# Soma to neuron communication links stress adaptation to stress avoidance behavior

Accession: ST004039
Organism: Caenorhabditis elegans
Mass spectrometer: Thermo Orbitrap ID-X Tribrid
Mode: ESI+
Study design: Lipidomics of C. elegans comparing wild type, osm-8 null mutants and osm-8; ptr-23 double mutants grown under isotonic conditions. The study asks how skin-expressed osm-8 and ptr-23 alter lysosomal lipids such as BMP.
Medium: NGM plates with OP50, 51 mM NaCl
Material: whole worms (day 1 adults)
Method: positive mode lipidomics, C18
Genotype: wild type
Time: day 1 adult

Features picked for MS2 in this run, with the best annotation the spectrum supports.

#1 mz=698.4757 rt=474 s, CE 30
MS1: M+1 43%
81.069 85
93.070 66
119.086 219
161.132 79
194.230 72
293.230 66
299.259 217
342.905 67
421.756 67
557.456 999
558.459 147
[M+H]+ of PE 33:4, C38H68NO8P (rule-based lipid annotation). Only the total of carbons and double bonds is known.
Peak formulas, by exact mass: 557.456: C36H61O4+; 299.259: C21H33N+•; 161.132: C12H17+; 119.086: C9H11+; 93.070: C7H9+; 81.069: C6H9+

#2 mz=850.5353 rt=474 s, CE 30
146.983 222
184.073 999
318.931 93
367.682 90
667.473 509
Ion formula C48H78NNaO8P+; adduct and structure open.

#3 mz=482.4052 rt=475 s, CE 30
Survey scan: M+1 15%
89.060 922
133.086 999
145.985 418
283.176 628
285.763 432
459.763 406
Ion C25H56NO7+, likely [M+NH4]+ of C25H52O7; structure open. Class: Organooxygen compounds.
Peak formulas, by exact mass: 283.176: C12H27O7+
Possible structures for C25H52O7 [M+NH4]+ (probability): CCCCCCCCCCCCCOCCOCCOCCOCCOCCOCCO: 0.30; CCCCCCCCCCCC(C)OCCOCCOCCOCCOCCOCCO (in silico): 0.04; CC(C)CCCCCCCCCCOCCOCCOCCOCCOCCOCCO: 0.03; something else: 0.63

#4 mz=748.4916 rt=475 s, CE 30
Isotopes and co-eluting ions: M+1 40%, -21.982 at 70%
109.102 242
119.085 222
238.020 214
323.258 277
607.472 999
Lipid: PE 37:7 (C42H70NO8P, [M+H]+).
Peak formulas, by exact mass: 607.472: C40H63O4+; 323.258: C20H35O3+; 119.085: C9H11+; 109.102: C8H13+

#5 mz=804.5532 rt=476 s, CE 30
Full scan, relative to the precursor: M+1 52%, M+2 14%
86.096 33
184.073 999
[M+H]+ of PC 38:7, C46H78NO8P.
Peak formulas, by exact mass: 184.073: C5H15NO4P+

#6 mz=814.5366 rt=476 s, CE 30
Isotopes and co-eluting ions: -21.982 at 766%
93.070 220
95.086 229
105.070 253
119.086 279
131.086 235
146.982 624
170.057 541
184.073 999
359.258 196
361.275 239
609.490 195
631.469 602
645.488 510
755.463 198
Ion C47H77NO8P+, likely [M+H]+ of C47H76NO8P; structure open. Class: Glycerophospholipids.
Peak formulas, by exact mass: 755.463: C44H68O8P+ (C3H9N lost); 609.490: C43H63NO+•; 361.275: C26H35N+•; 359.258: C23H35O3+; 184.073: C5H15NO4P+; 170.057: C4H13NO4P+; 131.086: C10H11+; 119.086: C9H11+; 105.070: C8H9+; 95.086: C7H11+; 93.070: C7H9+
Possible structures for C47H76NO8P [M+H]+ (probability): CCC=CCC=CCC=CCC=CCC=CCCCC(=O)OC(COC(=O)CCCCCCC=CCC=CCC=CCC=CCC)COP(=O)(O)OCCN(C)C: 0.30; something else: 0.70

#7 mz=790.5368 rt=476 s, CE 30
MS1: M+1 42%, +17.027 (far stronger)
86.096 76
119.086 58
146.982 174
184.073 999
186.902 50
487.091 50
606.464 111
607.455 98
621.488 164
Ion formula C45H77NO8P+; adduct and structure open. Class: Glycerophospholipids.
Peak formulas, by exact mass: 621.488: C41H65O4+; 606.464: C36H65NO4P+; 184.073: C5H15NO4P+; 119.086: C9H11+; 86.096: C5H12N+

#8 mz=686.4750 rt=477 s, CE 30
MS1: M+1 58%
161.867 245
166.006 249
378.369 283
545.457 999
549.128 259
PE 32:3, C37H68NO8P, [M+H]+; phosphatidylethanolamine by its class-specific fragments. Sum composition; the individual chains are not resolved.
Peak formulas, by exact mass: 545.457: C35H61O4+

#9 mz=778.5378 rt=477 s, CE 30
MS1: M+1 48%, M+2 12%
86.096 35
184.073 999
Ion C44H77NO8P+, likely [M+H]+ of C44H76NO8P; structure open. Class: Glycerophospholipids.
Peak formulas, by exact mass: 184.073: C5H15NO4P+

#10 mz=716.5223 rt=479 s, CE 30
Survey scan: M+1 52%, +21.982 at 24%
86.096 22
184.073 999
Ion C39H75NO8P+, likely [M+H]+ of C39H74NO8P; structure open.
Peak formulas, by exact mass: 184.073: C5H15NO4P+

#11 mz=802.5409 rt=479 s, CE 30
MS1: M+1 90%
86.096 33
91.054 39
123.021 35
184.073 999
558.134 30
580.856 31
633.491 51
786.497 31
Level 3: PC 38:8 | C46H76NO8P | [M+H]+.
Peak formulas, by exact mass: 184.073: C5H15NO4P+

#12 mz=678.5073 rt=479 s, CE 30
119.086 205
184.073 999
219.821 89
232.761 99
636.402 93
PC 28:0, C36H72NO8P, [M+H]+; phosphatidylcholine by its class-specific fragments. Sum composition; the individual chains are not resolved.
Peak formulas, by exact mass: 184.073: C5H15NO4P+; 119.086: C9H11+

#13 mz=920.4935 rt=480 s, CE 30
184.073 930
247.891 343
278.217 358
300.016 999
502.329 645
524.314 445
Not annotated.

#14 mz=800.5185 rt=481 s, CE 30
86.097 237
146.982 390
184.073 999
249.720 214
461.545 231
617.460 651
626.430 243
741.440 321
Ion formula C44H76NNaO8P+; adduct and structure open. Class: Glycerophospholipids.
Peak formulas, by exact mass: 146.982: C2H5NaO4P+; 86.097: C5H12N+

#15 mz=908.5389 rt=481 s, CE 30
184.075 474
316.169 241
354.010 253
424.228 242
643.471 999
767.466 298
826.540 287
No confident match or formula.

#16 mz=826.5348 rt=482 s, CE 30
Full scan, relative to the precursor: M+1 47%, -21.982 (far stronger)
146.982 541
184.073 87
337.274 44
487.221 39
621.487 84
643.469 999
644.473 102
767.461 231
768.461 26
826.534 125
Ion C46H78NNaO8P+, likely [M+Na]+ of C46H78NO8P; structure open. Class: Glycerophospholipids.
Peak formulas, by exact mass: 826.534: C46H78NNaO8P+ precursor; 767.461: C43H69NaO8P+ (C3H9N lost); 621.487: C41H65O4+; 337.274: C21H37O3+; 146.982: C2H5NaO4P+

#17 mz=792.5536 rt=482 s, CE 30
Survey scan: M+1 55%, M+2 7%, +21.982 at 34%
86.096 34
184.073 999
Tentative composition C45H79NO8P+.
Peak formulas, by exact mass: 184.073: C5H15NO4P+

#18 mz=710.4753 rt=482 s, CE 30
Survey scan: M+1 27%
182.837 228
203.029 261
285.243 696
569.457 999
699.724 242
[M+H]+ of PE 34:5, C39H68NO8P (rule-based lipid annotation).

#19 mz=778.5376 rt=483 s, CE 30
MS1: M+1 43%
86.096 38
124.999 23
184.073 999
Ion C44H77NO8P+, likely [M+H]+ of C44H76NO8P; structure open. Class: Glycerophospholipids.
Peak formulas, by exact mass: 184.073: C5H15NO4P+

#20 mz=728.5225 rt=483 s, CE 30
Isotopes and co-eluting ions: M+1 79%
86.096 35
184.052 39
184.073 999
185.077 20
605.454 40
PC 32:3, C40H74NO8P, [M+H]+; phosphatidylcholine by its class-specific fragments. Only the total of carbons and double bonds is known.
Peak formulas, by exact mass: 605.454: C33H66O7P+; 184.073: C5H15NO4P+
